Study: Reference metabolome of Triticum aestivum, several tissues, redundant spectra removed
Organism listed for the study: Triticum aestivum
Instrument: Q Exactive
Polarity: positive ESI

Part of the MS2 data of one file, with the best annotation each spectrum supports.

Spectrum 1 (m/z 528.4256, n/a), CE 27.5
mid-size peaks (5-25%): 139.1116 [C9H15O+] 109.1009 [C8H13+] 97.1010 [C7H13+] 97.0646 [C6H9O+] 89.0594 83.0853 [C6H11+] 57.0701 [C4H9+]
big peaks (above 25% of base peak): 493.3880 [C30H53O5+ (loss of H2O + NH3)] 337.2740 [C21H37O3+] 231.1587 [C12H23O4+] 121.1009 [C9H13+] 95.0853 [C7H11+] 93.0697 [C7H9+] 81.0697 [C6H9+] 79.0540 [C6H7+] 69.0699 [C5H9+] 67.0543 [C5H7+] 55.0545 [C4H7+]
Interpretation: Ion formula C30H58NO6+; adduct and structure open. Confidence 0.99.

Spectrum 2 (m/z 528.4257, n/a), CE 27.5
mid-size peaks (5-25%): 339.2890 [C21H39O3+] 313.2720 255.1587 [C14H23O4+] 229.1430 [C12H21O4+] 89.0596 83.0855 [C6H11+] 71.0856 [C5H11+] 69.0698 [C5H9+] 57.0337 [C3H5O+] 55.0544 [C4H7+]
big peaks (above 25% of base peak): 493.3885 [C30H53O5+ (loss of H2O + NH3)] 109.1011 [C8H13+] 95.0855 [C7H11+] 85.0283 [C4H5O2+] 81.0698 [C6H9+] 71.0491 [C4H7O+] 67.0543 [C5H7+] 57.0701 [C4H9+]
Interpretation: Ion formula C30H58NO6+; adduct and structure open. Class: Glycerolipids. Confidence 1.00.

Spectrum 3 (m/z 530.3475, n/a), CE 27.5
mid-size peaks (5-25%): 189.1120 [C9H17O4+] 171.1011 [C9H15O3+] 153.0909 [C9H13O2+] 127.0752 [C7H11O2+] 111.0803 [C7H11O+] 105.0699 [C8H9+] 93.0698 [C7H9+] 85.0648 [C5H9O+] 81.0699 [C6H9+] 79.0542 [C6H7+] 69.0700 [C5H9+] 69.0335 [C4H5O+] 57.0701 [C4H9+] 57.0336 [C3H5O+] 55.0545 [C4H7+]
big peaks (above 25% of base peak): 149.0961 [C10H13O+] 133.1010 [C10H13+] 91.0541 [C7H7+]
Interpretation: Ion formula C31H48NO6+; adduct and structure open. Confidence 0.97.

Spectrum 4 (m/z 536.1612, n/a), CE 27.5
small peaks (below 5%): 178.0498 [C9H8NO3+] 145.0490 [C6H9O4+] 69.0334 [C4H5O+]
mid-size peaks (5-25%): 212.0548 [C9H10NO5+] 151.0261 149.0471 138.0547 [C7H8NO2+] 123.0437 [C7H7O2+] 122.0598 [C7H8NO+] 97.0282 [C5H5O2+] 95.0489 [C6H7O+] 95.0363 85.0282 [C4H5O2+] 70.0651 [C4H8N+]
big peaks (above 25% of base peak): 194.0444 [C9H8NO4+] 166.0495 [C8H8NO3+] 110.0598 [C6H8NO+]
Interpretation: Ion formula C21H30NO15+; adduct and structure open. Class: Benzoxazines. Confidence 1.00.

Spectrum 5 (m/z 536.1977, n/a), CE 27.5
small peaks (below 5%): 110.0713
mid-size peaks (5-25%): 339.1072 [C16H19O8+] 149.0596 [C9H9O2+] 117.0331 [C8H5O+] 97.0282 [C5H5O2+] 85.0283 [C4H5O2+] 70.0651 69.0335 [C4H5O+]
big peaks (above 25% of base peak): 177.0544 [C10H9O3+] 145.0282 [C9H5O2+]
Interpretation: Ion formula C22H34NO14+; adduct and structure open. Class: Cinnamic acids and derivatives. Confidence 1.00.

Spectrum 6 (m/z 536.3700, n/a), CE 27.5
mid-size peaks (5-25%): 339.2885 [C21H39O3+] 265.2520 [C18H33O+] 135.1167 [C10H15+] 121.1010 [C9H13+] 97.1010 [C7H13+] 95.0854 [C7H11+] 93.0697 [C7H9+] 83.0854 [C6H11+] 67.0543 [C5H7+] 55.0545 [C4H7+]
big peaks (above 25% of base peak): 536.3699 [precursor] 184.0730 [C5H15NO4P+] 124.9996 [C2H6O4P+] 104.1068 [C5H14NO+] 86.0963 [C5H12N+] 81.0697 [C6H9+] 69.0699 [C5H9+] 60.0809 [C3H10N+]
Interpretation: [M+H]+ of LPC 19:1, C27H54NO7P (rule-based lipid annotation). The chain is known only by its carbons and double bonds.

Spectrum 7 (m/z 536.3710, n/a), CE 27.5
mid-size peaks (5-25%): 518.3615 [C27H53NO6P+ (loss of H2O)] 98.9840 [H4O4P+] 71.0729 60.0810 [C3H10N+]
big peaks (above 25% of base peak): 536.3706 [precursor] 184.0731 [C5H15NO4P+] 124.9996 [C2H6O4P+] 104.1068 [C5H14NO+] 86.0963 [C5H12N+]
Interpretation: Level 3: LPC 19:1 | C27H54NO7P | [M+H]+.

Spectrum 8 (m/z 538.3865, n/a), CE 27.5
mid-size peaks (5-25%): 520.3735 [C27H55NO6P+ (loss of H2O)] 98.9838 [H4O4P+] 71.0729 60.0809 [C3H10N+] 57.0700 [C4H9+]
big peaks (above 25% of base peak): 538.3857 [precursor] 184.0730 [C5H15NO4P+] 124.9996 [C2H6O4P+] 104.1068 [C5H14NO+] 86.0962 [C5H12N+]
Interpretation: lysophosphatidylcholine; LPC 19:0; C27H56NO7P; [M+H]+. Branching and the place of the chain on the backbone are not determined.

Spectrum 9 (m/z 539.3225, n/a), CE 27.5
mid-size peaks (5-25%): 319.2004 [C18H27N2O3+] 247.1429 [C14H19N2O2+] 204.1018 [C12H14NO2+] 163.0751 [C10H11O2+] 155.1176 [C8H15N2O+] 151.0751 [C9H11O2+] 148.0513 98.0962 [C6H12N+] 91.0542 [C7H7+] 84.0807 [C5H10N+] 58.0653 [C3H8N+]
big peaks (above 25% of base peak): 539.3217 [precursor] 248.1275 [C14H18NO3+] 191.0699 [C11H11O3+] 147.0438 [C9H7O2+] 129.1384 [C7H17N2+] 119.0489 [C8H7O+] 112.1119 [C7H14N+]
Interpretation: C30H43N4O5+; most likely C30H42N4O5 as [M+H]+. No structure assigned. Confidence 0.94.
Candidates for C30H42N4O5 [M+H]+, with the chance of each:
  0.13 COc1ccc(C=CC(=O)N2CCCCNCCCNC(c3ccc(O)cc3)CC(=O)NCCC2)cc1OC (in silico)
  0.87 other

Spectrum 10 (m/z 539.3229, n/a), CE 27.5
mid-size peaks (5-25%): 319.2005 [C18H27N2O3+] 177.0544 [C10H9O3+] 163.0755 [C10H11O2+] 155.1174 [C8H15N2O+] 110.0711 [C5H8N3+] 91.0538 [C7H7+] 85.0282 [C4H5O2+] 84.0442 [C4H6NO+] 72.0805 [C4H10N+]
big peaks (above 25% of base peak): 539.3221 [precursor] 248.1277 [C14H18NO3+] 191.0699 [C11H11O3+] 147.0438 [C9H7O2+] 129.1383 [C7H17N2+] 119.0489 [C8H7O+] 112.1120 [C7H14N+] 84.0807 [C5H10N+] 70.0650 [C4H8N+]
Interpretation: C30H43N4O5+; most likely C30H42N4O5 as [M+H]+. No structure assigned. Confidence 0.92.

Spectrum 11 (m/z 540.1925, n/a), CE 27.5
mid-size peaks (5-25%): 181.0493 [C9H9O4+] 163.0597 [C6H11O5+] 155.0700 [C8H11O3+] 145.0495 [C6H9O4+] 137.0597 [C8H9O2+] 127.0388 [C6H7O3+] 123.0439 [C7H7O2+] 95.0490 [C6H7O+] 81.0333 [C5H5O+] 61.0286 [C2H5O2+]
big peaks (above 25% of base peak): 199.0598 [C9H11O5+] 140.0466 [C7H8O3+•] 97.0282 [C5H5O2+] 85.0283 [C4H5O2+] 69.0335 [C4H5O+]
Interpretation: Ion formula C21H34NO15+; adduct and structure open. Class: Tannins. Confidence 1.00.

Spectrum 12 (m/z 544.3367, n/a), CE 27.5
mid-size peaks (5-25%): 339.2888 [C21H39O3+] 146.9817 [C2H5NaO4P+] 71.0729 69.0699 60.0810
big peaks (above 25% of base peak): 544.3363 [precursor] 485.2628 [C23H43NaO7P+ (loss of C3H9N)] 104.1068 [C5H14NO+] 86.0963 [C5H12N+]
Interpretation: C26H52NO7P, seen as [M+Na]+: LPC 18:1.

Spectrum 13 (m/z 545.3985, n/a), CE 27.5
mid-size peaks (5-25%): 131.0638 [C5H11N2S+] 109.1011 [C8H13+] 95.0856 [C7H11+] 85.1013 [C6H13+] 67.0543 [C5H7+] 61.0109 [C2H5S+]
big peaks (above 25% of base peak): 545.3992 [precursor] 527.3857 [C29H55N2O4S+ (loss of H2O)] 415.3343 [C23H47N2O2S+] 338.3034 149.0741 [C5H13N2OS+] 132.0477 [C5H10NOS+] 102.0369 [C4H8NS+] 81.0698 [C6H9+] 78.0371 [C2H8NS+] 72.0443 [C3H6NO+] 71.0856 [C5H11+] 57.0701 [C4H9+]
Interpretation: C29H57N2O5S+; most likely C29H56N2O5S as [M+H]+. No structure assigned. Class: Fatty Acyls. Confidence 0.94.
Candidates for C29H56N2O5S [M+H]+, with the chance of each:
  0.21 CCCCCCCCCCCCCCCCCC(=O)SCCNC(=O)CCNC(=O)C(O)C(C)(C)CO (in silico)
  0.79 other

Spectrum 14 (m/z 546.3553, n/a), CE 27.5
small peaks (below 5%): 487.2126 67.0542 [C5H7+]
mid-size peaks (5-25%): 528.3445 [C28H51NO6P+ (loss of H2O)] 204.9785 98.9839 [H4O4P+] 81.0696 [C6H9+] 71.0728 60.0810 [C3H10N+]
big peaks (above 25% of base peak): 546.3546 [precursor] 184.0731 [C5H15NO4P+] 124.9996 [C2H6O4P+] 104.1068 [C5H14NO+] 86.0963 [C5H12N+]
Interpretation: Lipid: LPC 20:3 (C28H52NO7P, [M+H]+). Double-bond position and branching are not determined.

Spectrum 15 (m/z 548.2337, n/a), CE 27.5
mid-size peaks (5-25%): 199.1114 [C14H15O+] 161.0961 [C11H13O+] 159.1163 [C12H15+] 135.0800 [C9H11O+] 95.0489 [C6H7O+] 87.0075 [C3H3O3+] 84.0806
big peaks (above 25% of base peak): 265.1430 [C15H21O4+] 247.1324 [C15H19O3+] 127.0388 [C6H7O3+] 119.0852 [C9H11+] 109.0283 [C6H5O2+] 105.0697 [C8H9+] 97.0282 [C5H5O2+] 85.0283 [C4H5O2+] 81.0334 [C5H5O+] 70.0651 69.0335 [C4H5O+]
Interpretation: Ion formula C24H38NO13+; adduct and structure open. Confidence 0.99.

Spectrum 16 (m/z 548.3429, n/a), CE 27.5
mid-size peaks (5-25%): 133.1012 [C10H13+] 123.1168 [C9H15+] 121.1009 [C9H13+] 107.0854 [C8H11+] 105.0696 [C8H9+] 91.0540 [C7H7+] 83.0853 [C6H11+] 79.0540 [C6H7+] 55.0545 [C4H7+]
big peaks (above 25% of base peak): 337.2728 [C21H37O3+] 263.2364 [C18H31O+] 245.2260 [C18H29+] 109.1010 [C8H13+] 95.0854 [C7H11+] 93.0698 [C7H9+] 81.0698 [C6H9+] 69.0699 [C5H9+] 67.0543 [C5H7+]
Interpretation: C27H50NO10+; most likely C27H46O10 as [M+NH4]+. No structure assigned. Class: Fatty Acyls. Confidence 0.99.
Candidates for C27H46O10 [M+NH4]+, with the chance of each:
  0.20 CCCCCC=CCC=CCCCCCCCC(=O)OCC(O)COC1OC(C(=O)O)C(O)C(O)C1O
  0.80 other

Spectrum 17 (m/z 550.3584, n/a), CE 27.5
big peaks (above 25% of base peak): 357.2993 [C21H41O4+] 339.2891 [C21H39O3+] 265.2516 [C18H33O+] 247.2408 [C18H31+] 135.1169 [C10H15+] 121.1010 [C9H13+] 109.1007 [C8H13+] 107.0854 [C8H11+] 97.1010 [C7H13+] 95.0853 [C7H11+] 93.0696 [C7H9+] 83.0854 [C6H11+] 81.0698 [C6H9+] 79.0540 [C6H7+] 69.0699 [C5H9+] 67.0543 [C5H7+] 57.0700 [C4H9+] 55.0545 [C4H7+]
Interpretation: C27H52NO10+; most likely C27H48O10 as [M+NH4]+. No structure assigned. Confidence 1.00.
Candidates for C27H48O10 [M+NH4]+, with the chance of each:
  0.12 CCCCCCCCC=CCCCCCCCC(=O)OCC(O)COC1OC(C(=O)O)C(O)C(O)C1O (in silico)
  0.04 CCCCCCCCC=CCCCCCCCC(=O)OCC(CO)OC1OC(C(=O)O)C(O)C(O)C1O (in silico)
  0.84 other

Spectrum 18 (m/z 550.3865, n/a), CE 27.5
small peaks (below 5%): 506.3589 [C26H53NO6P+ (loss of C2H4O)] 98.9839 [H4O4P+]
mid-size peaks (5-25%): 104.1068 [C5H14NO+] 71.0730 60.0809 [C3H10N+]
big peaks (above 25% of base peak): 184.0731 [C5H15NO4P+] 124.9997 [C2H6O4P+] 86.0963 [C5H12N+]
Interpretation: Lipid: LPC 20:1 (C28H56NO7P, [M+H]+).

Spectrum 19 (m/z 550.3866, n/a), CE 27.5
mid-size peaks (5-25%): 532.3749 [C28H55NO6P+ (loss of H2O)] 98.9840 [H4O4P+] 71.0729 60.0809 [C3H10N+]
big peaks (above 25% of base peak): 550.3855 [precursor] 184.0730 [C5H15NO4P+] 124.9996 [C2H6O4P+] 104.1068 [C5H14NO+] 86.0962 [C5H12N+]
Interpretation: [M+H]+ of LPC 20:1, C28H56NO7P (rule-based lipid annotation). Double-bond position and branching are not determined.

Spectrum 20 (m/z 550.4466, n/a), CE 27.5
small peaks (below 5%): 133.1015 [C10H13+] 81.0699 [C6H9+] 55.0182 [C3H3O+]
mid-size peaks (5-25%): 321.2038 265.1432 [C15H21O4+] 128.0464 119.0853 [C9H11+] 102.0912 [C5H12NO+] 85.0284 [C4H5O2+] 70.0650 [C4H8N+] 57.0701 [C4H9+]
big peaks (above 25% of base peak): 550.4462 [precursor] 256.2629 [C16H34NO+] 99.0438 [C5H7O2+] 88.0754 [C4H10NO+]
Interpretation: Ion formula probably C33H60NO5+. Confidence 0.54.

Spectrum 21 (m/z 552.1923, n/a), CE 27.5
small peaks (below 5%): 97.0282 [C5H5O2+]
mid-size peaks (5-25%): 390.1382 [C16H24NO10+] 109.0282 [C6H5O2+] 85.0283 [C4H5O2+] 81.0333 [C5H5O+] 69.0335 [C4H5O+]
big peaks (above 25% of base peak): 268.0809 [C12H14NO6+] 124.0391 [C6H6NO2+] 106.0286 [C6H4NO+]
Interpretation: Ion formula C22H34NO15+; adduct and structure open. Confidence 0.99.

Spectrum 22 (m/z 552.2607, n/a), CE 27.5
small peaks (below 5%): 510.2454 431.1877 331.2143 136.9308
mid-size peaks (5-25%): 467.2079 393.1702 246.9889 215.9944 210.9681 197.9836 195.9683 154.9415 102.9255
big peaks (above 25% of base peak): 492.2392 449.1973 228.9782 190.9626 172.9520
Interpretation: No annotation.

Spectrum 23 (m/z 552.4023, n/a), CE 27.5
mid-size peaks (5-25%): 534.3898 [C28H57NO6P+ (loss of H2O)] 98.9842 [H4O4P+] 71.0728 60.0810 [C3H10N+]
big peaks (above 25% of base peak): 552.4016 [precursor] 184.0731 [C5H15NO4P+] 124.9997 [C2H6O4P+] 104.1068 [C5H14NO+] 86.0963 [C5H12N+]
Interpretation: [M+H]+ of LPC 20:0, C28H58NO7P (rule-based lipid annotation). The spectrum gives chain length, not branching or attachment site.

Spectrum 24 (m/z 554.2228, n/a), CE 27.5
mid-size peaks (5-25%): 493.2944 491.2898 251.0907 215.0700 [C13H11O3+] 205.0494 [C11H9O4+] 175.0750 [C11H11O2+] 173.0592 [C11H9O2+] 158.0725 157.0645 [C11H9O+] 155.0488 [C11H7O+] 97.0282 [C5H5O2+] 85.0283 [C4H5O2+] 69.0335 [C4H5O+]
big peaks (above 25% of base peak): 233.0804 [C13H13O4+] 189.0906 [C12H13O2+] 187.0750 [C12H11O2+] 174.0672 [C11H10O2+•] 129.0696 [C10H9+]
Interpretation: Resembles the [M+NH4]+ spectrum of Isolariciresinol 9'-O-glucoside (COc1cc(C2c3cc(O)c(OC)cc3CC(CO)C2COC2OC(CO)C(O)C(O)C2O)ccc1O, m/z 540.2439); the precursor differs by +O -H2. So [M+NH4]+ of C26H32O12. The link is tentative.

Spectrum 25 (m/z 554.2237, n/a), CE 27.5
mid-size peaks (5-25%): 251.0910 215.0697 [C13H11O3+] 205.0495 [C11H9O4+] 203.0701 [C12H11O3+] 175.0750 [C11H11O2+] 172.0514 158.0724 157.0647 [C11H9O+] 155.0489 [C11H7O+] 131.0854 [C10H11+] 97.0282 [C5H5O2+] 85.0283 [C4H5O2+] 69.0335 [C4H5O+]
big peaks (above 25% of base peak): 233.0804 [C13H13O4+] 189.0907 [C12H13O2+] 187.0751 [C12H11O2+] 174.0673 [C11H10O2+•] 129.0697 [C10H9+]
Interpretation: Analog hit: Isolariciresinol 9'-O-glucoside | COc1cc(C2c3cc(O)c(OC)cc3CC(CO)C2COC2OC(CO)C(O)C(O)C2O)ccc1O | [M+NH4]+ | delta +13.9793 | +O -H2. That gives C26H32O12 ([M+NH4]+). Suggests CH2 oxidized to a carbonyl. The scaffold is a hypothesis.

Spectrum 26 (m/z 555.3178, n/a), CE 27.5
mid-size peaks (5-25%): 319.2005 [C18H27N2O3+] 247.1430 [C14H19N2O2+] 220.0964 [C12H14NO3+] 163.0749 [C10H11O2+] 155.1175 [C8H15N2O+] 151.0751 [C9H11O2+] 145.0283 [C9H5O2+] 135.0437 [C8H7O2+] 98.0962 [C6H12N+] 84.0806 [C5H10N+] 70.0651 [C4H8N+] 58.0653 [C3H8N+]
big peaks (above 25% of base peak): 555.3163 [precursor] 248.1274 [C14H18NO3+] 191.0698 [C11H11O3+] 163.0386 [C9H7O3+] 129.1383 [C7H17N2+] 112.1118 [C7H14N+]
Interpretation: C30H43N4O6+; most likely C30H42N4O6 as [M+H]+. No structure assigned. Confidence 0.97.

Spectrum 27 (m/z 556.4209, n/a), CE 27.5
mid-size peaks (5-25%): 89.0595
big peaks (above 25% of base peak): 521.3830 [C31H53O6+ (loss of H2O + NH3)] 313.2730 [C19H37O3+] 283.1532 [C15H23O5+] 227.1274 [C12H19O4+] 163.1114 [C11H15O+] 145.1010 [C11H13+] 135.1166 [C10H15+] 107.0855 [C8H11+] 95.0853 [C7H11+] 93.0697 [C7H9+] 85.1011 [C6H13+] 83.0854 [C6H11+] 81.0697 [C6H9+] 79.0541 [C6H7+] 71.0855 [C5H11+] 67.0543 [C5H7+] 57.0701 [C4H9+]
Interpretation: C31H58NO7+; most likely C31H54O7 as [M+NH4]+. No structure assigned. Confidence 0.97.

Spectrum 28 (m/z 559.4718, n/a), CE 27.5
small peaks (below 5%): 83.0851 [C6H11+] 61.0463
mid-size peaks (5-25%): 279.2328 133.1012 [C10H13+] 121.1011 [C9H13+] 119.0855 [C9H11+] 109.1009 [C8H13+] 93.0697 [C7H9+] 91.0539 [C7H7+] 79.0540 [C6H7+] 69.0698 [C5H9+] 55.0545 [C4H7+]
big peaks (above 25% of base peak): 95.0854 [C7H11+] 81.0697 [C6H9+] 67.0543 [C5H7+]
Interpretation: Formula only (level 4): C36H62O4, [M+H]+.

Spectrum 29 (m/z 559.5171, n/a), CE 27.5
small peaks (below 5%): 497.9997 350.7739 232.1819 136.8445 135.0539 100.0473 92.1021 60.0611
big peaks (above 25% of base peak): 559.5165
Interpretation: Unassigned.
